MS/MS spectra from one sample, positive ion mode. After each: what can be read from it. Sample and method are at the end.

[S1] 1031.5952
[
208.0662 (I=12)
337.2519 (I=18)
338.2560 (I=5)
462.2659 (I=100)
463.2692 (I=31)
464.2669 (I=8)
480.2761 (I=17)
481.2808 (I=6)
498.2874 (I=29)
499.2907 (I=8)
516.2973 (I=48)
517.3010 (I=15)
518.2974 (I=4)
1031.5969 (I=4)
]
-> Ion formula C52H91N2O14S2+; adduct and structure open. (p = 1.00). It comes off at 259 s.

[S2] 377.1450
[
172.0905 (I=13)
198.0718 (I=3)
200.0828 (I=5)
216.0769 (I=13) C11H10N3O2+ (loss of C6H11NO4)
243.0889 (I=100)
244.0926 (I=14)
245.1001 (I=3)
359.1347 (I=5) C17H19N4O5+ (loss of H2O)
377.1445 (I=18) C17H21N4O6+ (precursor)
]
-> [M+H]+ of C17H20N4O6: Riboflavin, Cc1cc2nc3c(=O)[nH]c(=O)nc-3n(CC(O)C(O)C(O)CO)c2cc1C. (p = 0.94). It comes off at 165 s.
Possible structures for C17H20N4O6 [M+H]+ (probability): 94% Riboflavin, Cc1cc2nc3c(=O)[nH]c(=O)nc-3n(CC(O)C(O)C(O)CO)c2cc1C; 6% not listed

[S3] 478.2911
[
95.0934 (I=14)
109.1024 (I=12) C8H13+
135.1232 (I=8)
149.0267 (I=4)
149.1385 (I=5)
153.1239 (I=4)
155.0101 (I=7) C3H8O5P+
173.0236 (I=10)
178.1643 (I=5)
193.1300 (I=4)
199.1510 (I=4)
213.1500 (I=6) C12H21O3+
215.1929 (I=4)
245.1925 (I=4)
263.2284 (I=6)
306.2233 (I=5)
306.2741 (I=29)
307.2887 (I=10)
337.2187 (I=10)
337.2734 (I=100) C21H37O3+ (loss of C2H8NO4P)
338.2704 (I=20) C20H36NO3+ (loss of C3H9O4P)
339.2864 (I=6) C21H39O3+ (loss of C2H6NO4P)
]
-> Lipid: LPE 18:2 (C23H44NO7P, [M+H]+). It comes off at 343 s.

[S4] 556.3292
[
126.0261 (I=58)
147.1203 (I=16) C8H19S+
159.1185 (I=20) C9H19S+
161.1349 (I=21) C9H21S+
175.1532 (I=19)
185.1360 (I=14) C11H21S+
187.1527 (I=24) C11H23S+
201.1650 (I=40)
215.1810 (I=34)
236.0591 (I=90) C8H14NO5S+
264.0919 (I=25) C10H18NO5S+
297.2556 (I=18) C22H33+
321.2568 (I=90)
322.2601 (I=23)
340.1555 (I=26) C17H26NO4S+
349.2870 (I=21) C26H37+
377.2837 (I=27)
395.2924 (I=22) C27H39O2+ (loss of C2H11NO5S)
502.2956 (I=100) C29H44NO4S+ (loss of 3 H2O)
503.3016 (I=28)
520.3108 (I=36) C29H46NO5S+ (loss of 2 H2O)
521.3120 (I=14)
]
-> Ion formula C29H50NO7S+; adduct and structure open. (p = 1.00). It comes off at 303 s.

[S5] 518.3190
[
104.1136 (I=11)
125.0026 (I=3)
146.9855 (I=55) C4H4O4P+
184.0302 (I=3)
184.0756 (I=100) C12H10NO+
185.0824 (I=6)
257.2492 (I=8) C16H33O2+
299.1278 (I=15) C11H24O7P+
313.2734 (I=49) C19H37O3+
314.2798 (I=13)
459.2500 (I=23) C21H41NaO7P+ (loss of C3H9N)
460.2493 (I=3)
518.3234 (I=5) C24H50NNaO7P+ (precursor)
]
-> Ion formula C24H50NNaO7P+; adduct and structure open. (p = 1.00). It comes off at 349 s.

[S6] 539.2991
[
184.0768 (I=3)
201.1630 (I=5)
317.1302 (I=8)
441.2144 (I=3)
441.3320 (I=100) C27H46NaO3+ (loss of H2O4S)
442.3362 (I=27)
443.3421 (I=4)
459.3382 (I=18)
460.3437 (I=10)
]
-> Likely formula C27H48O7S ([M+Na]+, ion C27H48NaO7S+). Likely class: Steroids and steroid derivatives. (p = 0.95). It comes off at 328 s.

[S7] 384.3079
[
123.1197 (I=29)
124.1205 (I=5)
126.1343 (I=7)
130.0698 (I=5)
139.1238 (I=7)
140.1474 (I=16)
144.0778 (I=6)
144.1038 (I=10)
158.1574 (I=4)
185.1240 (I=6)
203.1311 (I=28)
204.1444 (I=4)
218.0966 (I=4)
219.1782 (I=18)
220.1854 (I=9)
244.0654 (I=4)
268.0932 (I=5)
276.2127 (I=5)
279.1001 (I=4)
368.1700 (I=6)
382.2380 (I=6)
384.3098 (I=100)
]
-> Unassigned. It comes off at 289 s.

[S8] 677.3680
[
136.0802 (I=10)
185.1706 (I=17)
188.0723 (I=8)
205.0759 (I=3)
205.1015 (I=10) C16H13+
213.1616 (I=14) C16H21+
233.1311 (I=5) C18H17+
261.1248 (I=6)
302.1494 (I=100) C16H20N3O3+
303.1100 (I=3)
303.1505 (I=18)
465.2094 (I=10)
]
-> Likely formula C36H48N6O7 ([M+H]+, ion C36H49N6O7+). (p = 0.94). It comes off at 221 s.
Possible structures for C36H48N6O7 [M+H]+ (probability): 20% CCC(C)C(N)C(=O)NC(C(=O)NC(Cc1ccc(O)cc1)C(=O)N1CCCC1C(=O)NC(Cc1c[nH]c2ccccc12)C(=O)O)C(C)C; 13% CCC(C)C(NC(=O)C(N)C(C)C)C(=O)NC(Cc1ccc(O)cc1)C(=O)N1CCCC1C(=O)NC(Cc1c[nH]c2ccccc12)C(=O)O (in silico); 67% not listed

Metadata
Source given for the study: animalia
Mass spectrometer: maXis
Preparation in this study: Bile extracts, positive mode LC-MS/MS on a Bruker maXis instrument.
Method: positive mode LC-MS/MS, maXis
Material: bile
Study: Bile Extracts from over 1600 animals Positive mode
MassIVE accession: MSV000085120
